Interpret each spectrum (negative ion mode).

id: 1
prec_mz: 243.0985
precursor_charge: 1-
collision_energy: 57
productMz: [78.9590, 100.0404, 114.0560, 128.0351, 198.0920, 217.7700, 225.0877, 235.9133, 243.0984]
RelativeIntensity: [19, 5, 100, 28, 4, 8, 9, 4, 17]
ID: The ion is C10H15N2O5-. Class: Carboxylic acids and derivatives. Retention 8.7 min.
Fragment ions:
m/z 100.0404 C4H6NO2-
m/z 114.0560 C5H8NO2-
m/z 128.0351 C5H6NO3-
m/z 225.0877 C10H13N2O4- loss of H2O
m/z 243.0984 C10H15N2O5- precursor

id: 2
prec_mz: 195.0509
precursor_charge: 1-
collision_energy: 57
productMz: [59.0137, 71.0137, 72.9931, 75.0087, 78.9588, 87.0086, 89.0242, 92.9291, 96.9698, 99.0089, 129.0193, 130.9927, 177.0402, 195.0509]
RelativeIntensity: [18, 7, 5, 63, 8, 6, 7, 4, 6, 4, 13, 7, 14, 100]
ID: [M-H]- of C6H12O7. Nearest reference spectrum Gluconic acid, O=C(O)C(O)C(O)C(O)C(O)CO; the fit is partial, so an isomer is as likely. Belongs to Organooxygen compounds. Retention 8.7 min.
Fragment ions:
m/z 59.0137 C2H3O2-
m/z 71.0137 C3H3O2-
m/z 72.9931 C2HO3-
m/z 75.0087 C2H3O3-
m/z 87.0086 C3H3O3-
m/z 89.0242 C3H5O3-
m/z 99.0089 C4H3O3- loss of C2H8O4
m/z 129.0193 C5H5O4- loss of CH6O3
m/z 177.0402 C6H9O6- loss of H2O
m/z 195.0509 C6H11O7- precursor

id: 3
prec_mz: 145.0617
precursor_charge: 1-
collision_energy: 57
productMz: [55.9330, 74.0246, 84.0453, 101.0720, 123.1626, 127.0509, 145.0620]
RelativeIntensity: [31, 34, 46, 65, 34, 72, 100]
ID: The ion is C5H9N2O3-. Class: Carboxylic acids and derivatives. Retention 8.7 min.
Fragment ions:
m/z 74.0246 C2H4NO2- loss of C3H5NO
m/z 84.0453 C4H6NO- loss of CH3NO2
m/z 101.0720 C4H9N2O- loss of CO2
m/z 127.0509 C5H7N2O2- loss of H2O
m/z 145.0620 C5H9N2O3- precursor

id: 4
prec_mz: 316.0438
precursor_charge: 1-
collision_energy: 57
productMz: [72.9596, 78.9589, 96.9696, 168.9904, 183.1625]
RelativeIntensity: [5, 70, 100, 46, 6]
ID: Likely formula C8H16NO10P ([M-H]-, ion C8H15NO10P-). Retention 8.7 min.
Fragment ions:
m/z 78.9589 O3P-
m/z 96.9696 H2O4P-
m/z 168.9904 C3H6O6P-

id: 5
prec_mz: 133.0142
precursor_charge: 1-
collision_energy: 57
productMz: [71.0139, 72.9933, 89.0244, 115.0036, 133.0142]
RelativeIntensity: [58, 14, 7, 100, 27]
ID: The ion is C4H5O5-. Class: Hydroxy acids and derivatives. Retention 8.7 min.
Fragment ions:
m/z 71.0139 C3H3O2- loss of CH2O3
m/z 72.9933 C2HO3- loss of C2H4O2
m/z 89.0244 C3H5O3- loss of CO2
m/z 115.0036 C4H3O4- loss of H2O
m/z 133.0142 C4H5O5- precursor

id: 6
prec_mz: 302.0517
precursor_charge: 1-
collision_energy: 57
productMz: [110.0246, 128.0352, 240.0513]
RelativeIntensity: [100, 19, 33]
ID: The ion is C11H12NO9-. Class: Carboxylic acids and derivatives. Retention 8.7 min.
Fragment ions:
m/z 110.0246 C5H4NO2-
m/z 128.0352 C5H6NO3-
m/z 240.0513 C10H10NO6- loss of CH2O3

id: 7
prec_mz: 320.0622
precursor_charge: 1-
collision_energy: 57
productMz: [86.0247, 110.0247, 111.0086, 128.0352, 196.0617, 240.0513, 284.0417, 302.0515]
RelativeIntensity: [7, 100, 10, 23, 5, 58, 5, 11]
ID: The ion is C11H14NO10-. Class: Carboxylic acids and derivatives. Retention 8.8 min.
Fragment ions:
m/z 86.0247 C3H4NO2-
m/z 110.0247 C5H4NO2-
m/z 111.0086 C5H3O3-
m/z 128.0352 C5H6NO3-
m/z 196.0617 C9H10NO4-
m/z 240.0513 C10H10NO6- loss of CH4O4
m/z 284.0417 C11H10NO8- loss of 2 H2O
m/z 302.0515 C11H12NO9- loss of H2O

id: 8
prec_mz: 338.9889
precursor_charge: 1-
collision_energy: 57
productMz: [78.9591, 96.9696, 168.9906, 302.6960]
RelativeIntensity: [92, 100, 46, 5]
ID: The ion is C6H13O12P2-. Retention 8.7 min.
Fragment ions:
m/z 78.9591 O3P-
m/z 96.9696 H2O4P-
m/z 168.9906 C3H6O6P-

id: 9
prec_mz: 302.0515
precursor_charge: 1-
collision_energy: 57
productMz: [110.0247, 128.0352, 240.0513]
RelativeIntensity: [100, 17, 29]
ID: The ion is C11H12NO9-. Class: Carboxylic acids and derivatives. Retention 8.8 min.
Fragment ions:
m/z 110.0247 C5H4NO2-
m/z 128.0352 C5H6NO3-
m/z 240.0513 C10H10NO6- loss of CH2O3

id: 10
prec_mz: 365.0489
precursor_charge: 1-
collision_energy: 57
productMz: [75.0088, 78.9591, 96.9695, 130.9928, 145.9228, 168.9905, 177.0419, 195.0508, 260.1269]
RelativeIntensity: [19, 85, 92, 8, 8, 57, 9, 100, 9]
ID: The ion is C9H18O13P-. Class: Organooxygen compounds. Retention 8.7 min.
Fragment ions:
m/z 75.0088 C2H3O3-
m/z 78.9591 O3P-
m/z 96.9695 H2O4P-
m/z 168.9905 C3H6O6P-
m/z 195.0508 C6H11O7-

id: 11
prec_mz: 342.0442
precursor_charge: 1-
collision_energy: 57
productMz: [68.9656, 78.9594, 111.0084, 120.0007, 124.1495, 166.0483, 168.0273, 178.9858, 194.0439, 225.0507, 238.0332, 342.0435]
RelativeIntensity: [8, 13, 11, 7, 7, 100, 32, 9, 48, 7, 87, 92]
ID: Likely formula C11H15NO10 ([M+Na-2H]-, ion C11H13NNaO10-). This ion alone may not settle the call. Retention 8.7 min.
Fragment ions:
m/z 111.0084 C5H3O3-
m/z 166.0483 C6H9NNaO3-
m/z 168.0273 C5H7NNaO4-
m/z 194.0439 C7H9NNaO4-
m/z 238.0332 C8H9NNaO6-
m/z 342.0435 C11H13NNaO10- precursor

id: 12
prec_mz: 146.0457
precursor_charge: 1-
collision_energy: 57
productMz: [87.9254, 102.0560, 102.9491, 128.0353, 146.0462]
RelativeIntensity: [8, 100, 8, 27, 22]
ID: Best structure, with high confidence: glutamic acid, NC(CCC(=O)O)C(=O)O (C5H9NO4, [M-H]-). Retention 8.7 min.
Fragment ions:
m/z 102.0560 C4H8NO2- loss of CO2
m/z 128.0353 C5H6NO3- loss of H2O
m/z 146.0462 C5H8NO4- precursor
Ranked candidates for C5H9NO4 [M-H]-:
glutamic acid, NC(CCC(=O)O)C(=O)O, p=91%
other, p=9%

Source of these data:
Organism or sample type: Homo sapiens; Rickettsia parkeri
Acquired on: Thermo Q Exactive HF hybrid Orbitrap
Preparation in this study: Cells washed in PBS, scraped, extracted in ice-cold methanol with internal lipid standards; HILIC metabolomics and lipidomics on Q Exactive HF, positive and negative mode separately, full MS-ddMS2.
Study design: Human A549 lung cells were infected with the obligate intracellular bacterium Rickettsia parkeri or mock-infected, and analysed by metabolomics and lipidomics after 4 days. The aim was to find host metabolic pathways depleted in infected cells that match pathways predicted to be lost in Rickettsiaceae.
Material: A549 cells
Treatment: Rickettsia parkeri infection
Time: 4 days
Strain: A549
Dataset: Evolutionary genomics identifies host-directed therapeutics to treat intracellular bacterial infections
